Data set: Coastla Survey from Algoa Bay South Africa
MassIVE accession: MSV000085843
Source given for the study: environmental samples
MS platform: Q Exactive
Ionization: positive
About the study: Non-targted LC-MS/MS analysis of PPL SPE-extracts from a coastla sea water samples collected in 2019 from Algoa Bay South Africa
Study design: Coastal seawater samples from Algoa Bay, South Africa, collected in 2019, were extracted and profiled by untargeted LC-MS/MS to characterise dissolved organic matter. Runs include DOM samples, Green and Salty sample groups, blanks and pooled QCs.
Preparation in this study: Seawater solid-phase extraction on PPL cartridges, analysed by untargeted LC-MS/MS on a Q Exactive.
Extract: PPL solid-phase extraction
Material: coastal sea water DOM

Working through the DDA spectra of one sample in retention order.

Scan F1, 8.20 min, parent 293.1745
• 159.117 = 63 [C12H15+]
• 173.096 = 60 [C12H13O+]
• 187.112 = 62 [C13H15O+]
• 201.127 = 61 [C14H17O+ (loss of C3H8O3)]
• 215.107 = 96 [C14H15O2+ (loss of C3H10O2)]
• 215.143 = 76 [C15H19O+ (loss of C2H6O3)]
• 233.117 = 85 [C14H17O3+ (loss of C3H8O)]
• 233.153 = 64 [C15H21O2+ (loss of C2H4O2)]
• 243.102 = 58
• 243.138 = 56 [C16H19O2+ (loss of CH6O2)]
• 261.113 = 76
• 261.149 = 80 [C16H21O3+ (loss of CH4O)]
• 275.164 = 78 [C17H23O3+ (loss of H2O)]
• 293.175 = 100 [C17H25O4+ precursor]
The ion is C17H25O4+.

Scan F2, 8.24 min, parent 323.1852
• 107.086 = 57 [C8H11+]
• 119.086 = 52 [C9H11+]
• 133.101 = 57
• 159.117 = 52 [C12H15+]
• 185.133 = 51 [C14H17+]
• 217.122 = 53 [C14H17O2+]
• 231.138 = 61 [C15H19O2+ (loss of C3H8O3)]
• 245.154 = 100 [C16H21O2+ (loss of C2H6O3)]
• 259.169 = 61 [C17H23O2+ (loss of CH2O2 + H2O)]
• 263.164 = 54 [C16H23O3+ (loss of C2H4O2)]
• 273.148 = 69 [C17H21O3+ (loss of CH6O2)]
• 291.158 = 71 [C17H23O4+ (loss of CH4O)]
• 305.174 = 85 [C18H25O4+ (loss of H2O)]
• 323.182 = 76 [C18H27O5+ precursor]
The ion is C18H27O5+.

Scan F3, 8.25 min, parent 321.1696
• 107.086 = 25 [C8H11+]
• 145.101 = 28 [C11H13+]
• 187.112 = 26 [C13H15O+]
• 201.127 = 31 [C14H17O+]
• 215.143 = 29 [C15H19O+]
• 229.123 = 28 [C15H17O2+ (loss of C3H8O3)]
• 243.138 = 46 [C16H19O2+ (loss of C2H6O3)]
• 261.149 = 41 [C16H21O3+ (loss of C2H4O2)]
• 271.133 = 28 [C17H19O3+ (loss of CH6O2)]
• 275.164 = 31 [C17H23O3+ (loss of CH2O2)]
• 289.144 = 37 [C17H21O4+ (loss of CH4O)]
• 303.159 = 41 [C18H23O4+ (loss of H2O)]
• 303.196 = 32
• 321.168 = 100 [C18H25O5+ precursor]
Ion C18H25O5+, likely [M+H]+ of C18H24O5; structure open.

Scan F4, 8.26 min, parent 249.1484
• 119.086 = 19 [C9H11+]
• 143.086 = 16 [C11H11+]
• 145.101 = 19 [C11H13+]
• 161.096 = 22 [C11H13O+ (loss of C4H8O2)]
• 161.132 = 16 [C12H17+ (loss of C3H4O3)]
• 171.080 = 29 [C12H11O+ (loss of C3H10O2)]
• 175.075 = 23 [C11H11O2+ (loss of C4H10O)]
• 175.112 = 27 [C12H15O+ (loss of C3H6O2)]
• 189.091 = 37 [C12H13O2+ (loss of C3H8O)]
• 189.127 = 35 [C13H17O+ (loss of C2H4O2)]
• 203.143 = 35 [C14H19O+ (loss of CH2O2)]
• 217.086 = 25
• 231.138 = 46 [C15H19O2+ (loss of H2O)]
• 249.148 = 100 [C15H21O3+ precursor]
The ion is C15H21O3+. Likely class: Prenol lipids.

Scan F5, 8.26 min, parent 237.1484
• 107.086 = 43 [C8H11+]
• 121.101 = 40
• 135.081 = 32 [C9H11O+]
• 135.117 = 32 [C10H15+]
• 145.101 = 33 [C11H13+ (loss of C3H8O3)]
• 149.133 = 34 [C11H17+ (loss of C3H4O3)]
• 159.117 = 62 [C12H15+ (loss of C2H6O3)]
• 163.112 = 45 [C11H15O+ (loss of C3H6O2)]
• 177.091 = 43 [C11H13O2+ (loss of C3H8O)]
• 177.127 = 100 [C12H17O+ (loss of C2H4O2)]
• 191.143 = 59 [C13H19O+ (loss of CH2O2)]
• 205.122 = 71 [C13H17O2+ (loss of CH4O)]
• 219.138 = 68 [C14H19O2+ (loss of H2O)]
• 237.148 = 94 [C14H21O3+ precursor]
Ion C14H21O3+, likely [M+H]+ of C14H20O3; structure open.

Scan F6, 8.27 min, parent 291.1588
• 157.101 = 26 [C12H13+]
• 171.117 = 27 [C13H15+]
• 185.132 = 25 [C14H17+]
• 189.128 = 23 [C13H17O+]
• 213.127 = 32 [C15H17O+ (loss of C2H6O3)]
• 217.122 = 27 [C14H17O2+ (loss of C3H6O2)]
• 231.102 = 36 [C14H15O3+ (loss of C3H8O)]
• 231.138 = 51 [C15H19O2+ (loss of C2H4O2)]
• 245.154 = 32 [C16H21O2+ (loss of CH2O2)]
• 259.097 = 22
• 259.133 = 34 [C16H19O3+ (loss of CH4O)]
• 273.149 = 40 [C17H21O3+ (loss of H2O)]
• 273.185 = 30
• 291.158 = 100 [C17H23O4+ precursor]
The ion is C17H23O4+. Co-elutes with F2, which gives this ion as a fragment: possibly formed in the source.

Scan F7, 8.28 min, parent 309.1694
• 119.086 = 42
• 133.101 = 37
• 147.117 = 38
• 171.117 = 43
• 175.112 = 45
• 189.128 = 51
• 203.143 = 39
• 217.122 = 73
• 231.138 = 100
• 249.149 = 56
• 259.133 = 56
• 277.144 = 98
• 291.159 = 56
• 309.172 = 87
No annotation.

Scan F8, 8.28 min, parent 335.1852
• 95.086 = 18 [C7H11+]
• 107.086 = 22 [C8H11+]
• 119.086 = 22 [C9H11+]
• 121.101 = 18
• 215.143 = 19 [C15H19O+]
• 243.138 = 20 [C16H19O2+ (loss of C3H8O3)]
• 257.154 = 34 [C17H21O2+ (loss of C2H6O3)]
• 271.169 = 21 [C18H23O2+ (loss of CH2O2 + H2O)]
• 275.164 = 21 [C17H23O3+ (loss of C2H4O2)]
• 285.149 = 21 [C18H21O3+ (loss of CH6O2)]
• 289.180 = 20 [C18H25O3+ (loss of CH2O2)]
• 303.159 = 37 [C18H23O4+ (loss of CH4O)]
• 317.175 = 34 [C19H25O4+ (loss of H2O)]
• 335.184 = 100 [C19H27O5+ precursor]
The ion is C19H27O5+.

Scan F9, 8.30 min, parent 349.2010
• 107.086 = 36 [C8H11+]
• 119.086 = 33 [C9H11+]
• 145.101 = 30 [C11H13+]
• 149.096 = 30 [C10H13O+]
• 229.122 = 31 [C15H17O2+]
• 271.134 = 30 [C17H19O3+ (loss of C3H10O2)]
• 271.170 = 42 [C18H23O2+ (loss of C2H6O3)]
• 285.185 = 47 [C19H25O2+ (loss of CH2O2 + H2O)]
• 289.144 = 32 [C17H21O4+ (loss of C3H8O)]
• 303.196 = 49 [C19H27O3+ (loss of CH2O2)]
• 313.180 = 35 [C20H25O3+ (loss of 2 H2O)]
• 317.176 = 31 [C19H25O4+ (loss of CH4O)]
• 331.191 = 72 [C20H27O4+ (loss of H2O)]
• 349.201 = 100 [C20H29O5+ precursor]
Ion C20H29O5+, likely [M+H]+ of C20H28O5; structure open.

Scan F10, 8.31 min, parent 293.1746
• 145.101 = 51 [C11H13+]
• 159.117 = 56 [C12H15+]
• 173.096 = 58 [C12H13O+]
• 173.133 = 54
• 187.112 = 53 [C13H15O+]
• 201.127 = 51 [C14H17O+ (loss of C3H8O3)]
• 215.107 = 81 [C14H15O2+ (loss of C3H10O2)]
• 215.143 = 78 [C15H19O+ (loss of C2H6O3)]
• 233.117 = 78 [C14H17O3+ (loss of C3H8O)]
• 233.153 = 73 [C15H21O2+ (loss of C2H4O2)]
• 261.113 = 59
• 261.149 = 77
• 275.164 = 92 [C17H23O3+ (loss of H2O)]
• 293.174 = 100 [C17H25O4+ precursor]
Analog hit: parthenolide | C=C1C(=O)OC2C1CCC(C)=CCCC1(C)OC21 | [M+H]+ | delta +44.0262 | +C2H4O. Ion C17H25O4+, neutral C17H24O4. Treat the relationship as a lead only.

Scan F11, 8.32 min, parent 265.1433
• 119.086 = 33 [C9H11+]
• 145.101 = 49 [C11H13+]
• 159.117 = 47 [C12H15+]
• 173.096 = 28 [C12H13O+ (loss of C3H8O3)]
• 173.132 = 35 [C13H17+ (loss of C2H4O4)]
• 187.112 = 53 [C13H15O+ (loss of C2H6O3)]
• 191.107 = 38 [C12H15O2+ (loss of C3H6O2)]
• 205.122 = 93 [C13H17O2+ (loss of C2H4O2)]
• 205.159 = 48
• 219.138 = 52 [C14H19O2+ (loss of CH2O2)]
• 233.117 = 75 [C14H17O3+ (loss of CH4O)]
• 247.133 = 50 [C15H19O3+ (loss of H2O)]
• 247.170 = 51
• 265.143 = 100 [C15H21O4+ precursor]
The ion is C15H21O4+.

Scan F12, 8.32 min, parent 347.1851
• 107.086 = 17 [C8H11+]
• 119.086 = 15 [C9H11+]
• 227.143 = 16 [C16H19O+]
• 255.138 = 16 [C17H19O2+ (loss of C3H8O3)]
• 269.118 = 17 [C17H17O3+ (loss of C3H10O2)]
• 269.154 = 26 [C18H21O2+ (loss of C2H6O3)]
• 283.169 = 19 [C19H23O2+ (loss of CH2O2 + H2O)]
• 287.129 = 16 [C17H19O4+ (loss of C3H8O)]
• 287.164 = 24 [C18H23O3+ (loss of C2H4O2)]
• 301.180 = 24 [C19H25O3+ (loss of CH2O2)]
• 311.164 = 18 [C20H23O3+ (loss of 2 H2O)]
• 315.160 = 23
• 329.175 = 42 [C20H25O4+ (loss of H2O)]
• 347.184 = 100 [C20H27O5+ precursor]
The ion is C20H27O5+.

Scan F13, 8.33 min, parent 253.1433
• 119.086 = 48 [C9H11+]
• 133.101 = 62
• 137.060 = 31 [C8H9O2+]
• 147.117 = 49 [C11H15+]
• 161.096 = 46 [C11H13O+ (loss of C3H8O3)]
• 175.112 = 78 [C12H15O+ (loss of C2H6O3)]
• 179.107 = 43 [C11H15O2+ (loss of C3H6O2)]
• 193.123 = 90 [C12H17O2+ (loss of C2H4O2)]
• 203.107 = 44 [C13H15O2+ (loss of CH6O2)]
• 207.138 = 38 [C13H19O2+ (loss of CH2O2)]
• 221.117 = 100 [C13H17O3+ (loss of CH4O)]
• 235.133 = 48 [C14H19O3+ (loss of H2O)]
• 235.169 = 62
• 253.143 = 64 [C14H21O4+ precursor]
The ion is C14H21O4+.

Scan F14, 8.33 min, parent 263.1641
• 119.086 = 30 [C9H11+]
• 157.101 = 37 [C12H13+]
• 161.096 = 34 [C11H13O+]
• 175.112 = 28 [C12H15O+ (loss of C4H8O2)]
• 185.096 = 36 [C13H13O+ (loss of C3H10O2)]
• 189.091 = 32 [C12H13O2+ (loss of C4H10O)]
• 203.107 = 55 [C13H15O2+ (loss of C3H8O)]
• 203.143 = 51 [C14H19O+ (loss of C2H4O2)]
• 217.123 = 40 [C14H17O2+ (loss of C2H6O)]
• 217.158 = 29 [C15H21O+ (loss of CH2O2)]
• 231.102 = 34
• 245.118 = 46
• 245.154 = 58 [C16H21O2+ (loss of H2O)]
• 263.164 = 100 [C16H23O3+ precursor]
The ion is C16H23O3+.

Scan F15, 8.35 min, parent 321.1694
• 95.086 = 29 [C7H11+]
• 107.086 = 31 [C8H11+]
• 119.086 = 31 [C9H11+]
• 187.112 = 31 [C13H15O+]
• 201.127 = 33 [C14H17O+]
• 215.143 = 31 [C15H19O+]
• 229.123 = 42 [C15H17O2+ (loss of C3H8O3)]
• 243.138 = 53 [C16H19O2+ (loss of C2H6O3)]
• 261.149 = 52 [C16H21O3+ (loss of C2H4O2)]
• 275.165 = 30 [C17H23O3+ (loss of CH2O2)]
• 289.144 = 47 [C17H21O4+ (loss of CH4O)]
• 303.159 = 45 [C18H23O4+ (loss of H2O)]
• 303.196 = 34
• 321.168 = 100 [C18H25O5+ precursor]
The ion is C18H25O5+.

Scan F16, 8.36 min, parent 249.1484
• 119.086 = 21 [C9H11+]
• 133.101 = 20
• 161.096 = 22 [C11H13O+ (loss of C4H8O2)]
• 171.080 = 29 [C12H11O+ (loss of C3H10O2)]
• 171.117 = 23 [C13H15+ (loss of C2H6O3)]
• 175.075 = 26 [C11H11O2+ (loss of C4H10O)]
• 175.112 = 28 [C12H15O+ (loss of C3H6O2)]
• 189.091 = 55 [C12H13O2+ (loss of C3H8O)]
• 189.127 = 47 [C13H17O+ (loss of C2H4O2)]
• 203.143 = 35 [C14H19O+ (loss of CH2O2)]
• 217.086 = 46
• 217.121 = 26 [C14H17O2+ (loss of CH4O)]
• 231.138 = 49 [C15H19O2+ (loss of H2O)]
• 249.148 = 100 [C15H21O3+ precursor]
The ion is C15H21O3+.

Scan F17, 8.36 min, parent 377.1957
• 105.070 = 20 [C8H9+]
• 107.086 = 24 [C8H11+]
• 109.065 = 20 [C7H9O+]
• 119.086 = 21 [C9H11+]
• 121.101 = 20
• 133.101 = 22
• 135.081 = 20 [C9H11O+]
• 161.096 = 20 [C11H13O+]
• 285.149 = 21 [C18H21O3+ (loss of C3H8O3)]
• 299.164 = 32 [C19H23O3+ (loss of C2H6O3)]
• 327.159 = 25 [C20H23O4+ (loss of CH6O2)]
• 345.170 = 27 [C20H25O5+ (loss of CH4O)]
• 359.185 = 31 [C21H27O5+ (loss of H2O)]
• 377.195 = 100 [C21H29O6+ precursor]
Ion C21H29O6+, likely [M+H]+ of C21H28O6; structure open. Likely class: Prenol lipids.

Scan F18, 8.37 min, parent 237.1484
• 107.086 = 37 [C8H11+]
• 121.101 = 39
• 135.081 = 28 [C9H11O+]
• 135.117 = 32 [C10H15+]
• 145.101 = 34 [C11H13+ (loss of C3H8O3)]
• 149.133 = 31 [C11H17+ (loss of C3H4O3)]
• 159.117 = 62 [C12H15+ (loss of C2H6O3)]
• 163.112 = 40 [C11H15O+ (loss of C3H6O2)]
• 177.091 = 36 [C11H13O2+ (loss of C3H8O)]
• 177.127 = 100 [C12H17O+ (loss of C2H4O2)]
• 191.143 = 47 [C13H19O+ (loss of CH2O2)]
• 205.122 = 74 [C13H17O2+ (loss of CH4O)]
• 219.138 = 64 [C14H19O2+ (loss of H2O)]
• 237.148 = 85 [C14H21O3+ precursor]
Ion C14H21O3+, likely [M+H]+ of C14H20O3; structure open.

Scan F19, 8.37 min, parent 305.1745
• 129.018 = 61 [C5H5O4+]
• 157.101 = 24 [C12H13+]
• 199.112 = 24 [C14H15O+]
• 213.091 = 23
• 227.107 = 31 [C15H15O2+ (loss of C3H10O2)]
• 227.143 = 33 [C16H19O+ (loss of C2H6O3)]
• 245.118 = 40 [C15H17O3+ (loss of C3H8O)]
• 245.154 = 40 [C16H21O2+ (loss of C2H4O2)]
• 259.169 = 32 [C17H23O2+ (loss of CH2O2)]
• 273.113 = 33
• 273.149 = 27 [C17H21O3+ (loss of CH4O)]
• 287.128 = 28
• 287.164 = 43 [C18H23O3+ (loss of H2O)]
• 305.174 = 100 [C18H25O4+ precursor]
The ion is C18H25O4+.

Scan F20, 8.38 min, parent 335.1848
• 95.086 = 20 [C7H11+]
• 107.086 = 21 [C8H11+]
• 119.086 = 25 [C9H11+]
• 121.101 = 20
• 145.101 = 22 [C11H13+]
• 159.117 = 21 [C12H15+]
• 243.138 = 22 [C16H19O2+ (loss of C3H8O3)]
• 257.154 = 42 [C17H21O2+ (loss of C2H6O3)]
• 275.165 = 29 [C17H23O3+ (loss of C2H4O2)]
• 285.149 = 23 [C18H21O3+ (loss of CH6O2)]
• 289.180 = 30 [C18H25O3+ (loss of CH2O2)]
• 303.160 = 44 [C18H23O4+ (loss of CH4O)]
• 317.176 = 39 [C19H25O4+ (loss of H2O)]
• 335.184 = 100 [C19H27O5+ precursor]
The ion is C19H27O5+.

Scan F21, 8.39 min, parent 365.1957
• 95.086 = 40 [C7H11+]
• 107.086 = 49 [C8H11+]
• 119.086 = 49 [C9H11+]
• 121.101 = 38
• 123.081 = 36 [C8H11O+]
• 133.101 = 40
• 161.096 = 40 [C11H13O+]
• 227.143 = 37 [C16H19O+]
• 269.154 = 42 [C18H21O2+ (loss of C2H8O4)]
• 287.164 = 54 [C18H23O3+ (loss of C2H6O3)]
• 315.159 = 44 [C19H23O4+ (loss of CH6O2)]
• 333.170 = 38 [C19H25O5+ (loss of CH4O)]
• 347.185 = 54 [C20H27O5+ (loss of H2O)]
• 365.194 = 100 [C20H29O6+ precursor]
The ion is C20H29O6+.

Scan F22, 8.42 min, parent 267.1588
• 119.086 = 33 [C9H11+]
• 121.101 = 31
• 133.101 = 35
• 147.117 = 43 [C11H15+]
• 161.133 = 37 [C12H17+]
• 175.112 = 38 [C12H15O+ (loss of C3H8O3)]
• 189.127 = 61 [C13H17O+ (loss of C2H6O3)]
• 207.138 = 100 [C13H19O2+ (loss of C2H4O2)]
• 217.122 = 42 [C14H17O2+ (loss of CH6O2)]
• 221.153 = 41 [C14H21O2+ (loss of CH2O2)]
• 231.138 = 28 [C15H19O2+ (loss of 2 H2O)]
• 235.133 = 70 [C14H19O3+ (loss of CH4O)]
• 249.148 = 62 [C15H21O3+ (loss of H2O)]
• 267.160 = 58 [C15H23O4+ precursor]
The ion is C15H23O4+.

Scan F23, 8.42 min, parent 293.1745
• 145.101 = 45 [C11H13+]
• 159.117 = 48 [C12H15+]
• 173.096 = 40 [C12H13O+]
• 173.133 = 45
• 187.112 = 42 [C13H15O+]
• 215.107 = 48 [C14H15O2+ (loss of C3H10O2)]
• 215.143 = 56 [C15H19O+ (loss of C2H6O3)]
• 233.117 = 55 [C14H17O3+ (loss of C3H8O)]
• 233.153 = 59 [C15H21O2+ (loss of C2H4O2)]
• 243.138 = 41
• 247.170 = 44 [C16H23O2+ (loss of CH2O2)]
• 261.149 = 59
• 275.165 = 77 [C17H23O3+ (loss of H2O)]
• 293.175 = 100 [C17H25O4+ precursor]
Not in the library, but it fragments like parthenolide (C=C1C(=O)OC2C1CCC(C)=CCCC1(C)OC21) offset by +44.0262 = +C2H4O. Formula C17H24O4, [M+H]+. The formula is firmer than the structure.

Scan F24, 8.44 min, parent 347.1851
• 119.086 = 20 [C9H11+]
• 121.101 = 19
• 133.101 = 20
• 227.143 = 18 [C16H19O+]
• 269.118 = 19 [C17H17O3+ (loss of C3H10O2)]
• 269.154 = 32 [C18H21O2+ (loss of C2H6O3)]
• 283.169 = 24 [C19H23O2+ (loss of CH2O2 + H2O)]
• 287.164 = 31 [C18H23O3+ (loss of C2H4O2)]
• 297.149 = 21 [C19H21O3+ (loss of CH6O2)]
• 301.180 = 25 [C19H25O3+ (loss of CH2O2)]
• 311.164 = 20 [C20H23O3+ (loss of 2 H2O)]
• 315.159 = 28 [C19H23O4+ (loss of CH4O)]
• 329.174 = 47 [C20H25O4+ (loss of H2O)]
• 347.184 = 100 [C20H27O5+ precursor]
The ion is C20H27O5+.

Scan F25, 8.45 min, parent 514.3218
• 87.045 = 9 [C4H7O2+]
• 117.055 = 15 [C5H9O3+]
• 117.091 = 6 [C6H13O2+]
• 131.070 = 100 [C6H11O3+]
• 145.086 = 87 [C7H13O3+]
• 189.112 = 6 [C9H17O4+]
Ion C23H48NO11+, likely [M+NH4]+ of C23H44O11; structure open.
Chance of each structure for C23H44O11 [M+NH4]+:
  C=COCCOCCOCCOCCOCCOCCOCCOCCOCCC(=O)OCC 0.17
  C=CCOCCOCCOCCOCCOCCOCCOCCOCCOCCC(=O)OC 0.04
  none of these 0.79

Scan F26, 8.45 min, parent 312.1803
• 83.086 = 9 [C6H11+]
• 107.049 = 31 [C7H7O+]
• 161.096 = 9 [C11H13O+]
• 167.070 = 19 [C9H11O3+]
• 193.050 = 12
• 207.102 = 32 [C12H15O3+]
• 217.123 = 9 [C14H17O2+ (loss of C2H9NO3)]
• 221.117 = 100 [C13H17O3+ (loss of C3H9NO2)]
• 249.149 = 7 [C15H21O3+ (loss of CH5NO2)]
• 259.169 = 7
• 263.128 = 9 [C15H19O4+ (loss of CH7NO)]
• 277.143 = 10 [C16H21O4+ (loss of H2O + NH3)]
• 277.179 = 9
• 295.154 = 10 [C16H23O5+ (loss of NH3)]
Ion C16H26NO5+, likely [M+NH4]+ of C16H22O5; structure open.

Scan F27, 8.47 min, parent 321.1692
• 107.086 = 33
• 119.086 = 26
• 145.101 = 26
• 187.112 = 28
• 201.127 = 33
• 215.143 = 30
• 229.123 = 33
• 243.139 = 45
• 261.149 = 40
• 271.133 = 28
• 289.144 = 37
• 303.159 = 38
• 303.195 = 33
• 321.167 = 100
Unknown.

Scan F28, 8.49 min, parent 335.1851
• 95.086 = 25 [C7H11+]
• 107.086 = 27 [C8H11+]
• 119.086 = 27 [C9H11+]
• 145.101 = 25 [C11H13+]
• 243.138 = 29 [C16H19O2+ (loss of C3H8O3)]
• 257.154 = 42 [C17H21O2+ (loss of C2H6O3)]
• 271.170 = 27 [C18H23O2+ (loss of CH2O2 + H2O)]
• 275.165 = 35 [C17H23O3+ (loss of C2H4O2)]
• 285.149 = 27 [C18H21O3+ (loss of CH6O2)]
• 289.180 = 31 [C18H25O3+ (loss of CH2O2)]
• 303.160 = 39 [C18H23O4+ (loss of CH4O)]
• 317.175 = 43 [C19H25O4+ (loss of H2O)]
• 317.211 = 26
• 335.184 = 100 [C19H27O5+ precursor]
The ion is C19H27O5+.

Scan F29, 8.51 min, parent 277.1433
• 143.086 = 11 [C11H11+]
• 157.101 = 11 [C12H13+]
• 171.117 = 11 [C13H15+]
• 175.112 = 16 [C12H15O+]
• 189.127 = 12 [C13H17O+ (loss of C3H4O3)]
• 193.050 = 100 [C10H9O4+ (loss of C6H12)]
• 199.112 = 19 [C14H15O+ (loss of C2H6O3)]
• 203.107 = 15 [C13H15O2+ (loss of C3H6O2)]
• 217.122 = 54 [C14H17O2+ (loss of C2H4O2)]
• 231.138 = 12 [C15H19O2+ (loss of CH2O2)]
• 245.117 = 19 [C15H17O3+ (loss of CH4O)]
• 259.132 = 20
• 259.169 = 11
• 277.142 = 82 [C16H21O4+ precursor]
The ion is C16H21O4+.

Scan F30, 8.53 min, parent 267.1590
• 119.086 = 51 [C9H11+]
• 121.101 = 35
• 133.101 = 45
• 147.117 = 53 [C11H15+]
• 161.132 = 50 [C12H17+]
• 175.112 = 48 [C12H15O+ (loss of C3H8O3)]
• 189.127 = 70 [C13H17O+ (loss of C2H6O3)]
• 193.122 = 34 [C12H17O2+ (loss of C3H6O2)]
• 207.138 = 100 [C13H19O2+ (loss of C2H4O2)]
• 217.122 = 51
• 221.153 = 42 [C14H21O2+ (loss of CH2O2)]
• 235.133 = 75
• 249.148 = 71 [C15H21O3+ (loss of H2O)]
• 267.160 = 62 [C15H23O4+ precursor]
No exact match. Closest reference: artemisinin, CC1CCC2C(C)C(=O)OC3OC4(C)CCC1C32OO4 ([M+H-H2O]+ 265.1434), shifted by +2.0157 (+H2). Ion formula C15H23O4+. The scaffold is a hypothesis.

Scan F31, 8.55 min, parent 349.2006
• 95.086 = 35 [C7H11+]
• 107.086 = 37 [C8H11+]
• 119.086 = 38 [C9H11+]
• 121.101 = 33
• 145.101 = 34 [C11H13+]
• 271.133 = 38 [C17H19O3+ (loss of C3H10O2)]
• 271.169 = 47 [C18H23O2+ (loss of C2H6O3)]
• 285.185 = 57 [C19H25O2+ (loss of CH2O2 + H2O)]
• 289.143 = 36 [C17H21O4+ (loss of C3H8O)]
• 299.164 = 35 [C19H23O3+ (loss of CH6O2)]
• 303.196 = 39 [C19H27O3+ (loss of CH2O2)]
• 313.180 = 37 [C20H25O3+ (loss of 2 H2O)]
• 331.190 = 71 [C20H27O4+ (loss of H2O)]
• 349.200 = 100 [C20H29O5+ precursor]
Ion C20H29O5+, likely [M+H]+ of C20H28O5; structure open.

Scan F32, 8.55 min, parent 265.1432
• 119.086 = 31 [C9H11+]
• 137.060 = 41 [C8H9O2+]
• 145.101 = 47 [C11H13+]
• 159.117 = 54 [C12H15+]
• 173.132 = 31 [C13H17+ (loss of C2H4O4)]
• 187.112 = 61 [C13H15O+ (loss of C2H6O3)]
• 191.107 = 42 [C12H15O2+ (loss of C3H6O2)]
• 205.122 = 77 [C13H17O2+ (loss of C2H4O2)]
• 205.158 = 33
• 219.138 = 53 [C14H19O2+ (loss of CH2O2)]
• 233.117 = 60 [C14H17O3+ (loss of CH4O)]
• 247.133 = 57 [C15H19O3+ (loss of H2O)]
• 247.169 = 52
• 265.143 = 100 [C15H21O4+ precursor]
The ion is C15H21O4+.

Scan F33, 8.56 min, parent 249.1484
• 119.086 = 22 [C9H11+]
• 145.101 = 23 [C11H13+]
• 161.096 = 25 [C11H13O+ (loss of C4H8O2)]
• 171.081 = 28 [C12H11O+ (loss of C3H10O2)]
• 171.117 = 24 [C13H15+ (loss of C2H6O3)]
• 175.075 = 29 [C11H11O2+ (loss of C4H10O)]
• 175.112 = 27 [C12H15O+ (loss of C3H6O2)]
• 189.091 = 51 [C12H13O2+ (loss of C3H8O)]
• 189.127 = 72 [C13H17O+ (loss of C2H4O2)]
• 203.143 = 37 [C14H19O+ (loss of CH2O2)]
• 217.086 = 48
• 217.122 = 29 [C14H17O2+ (loss of CH4O)]
• 231.138 = 54 [C15H19O2+ (loss of H2O)]
• 249.148 = 100 [C15H21O3+ precursor]
The ion is C15H21O3+.
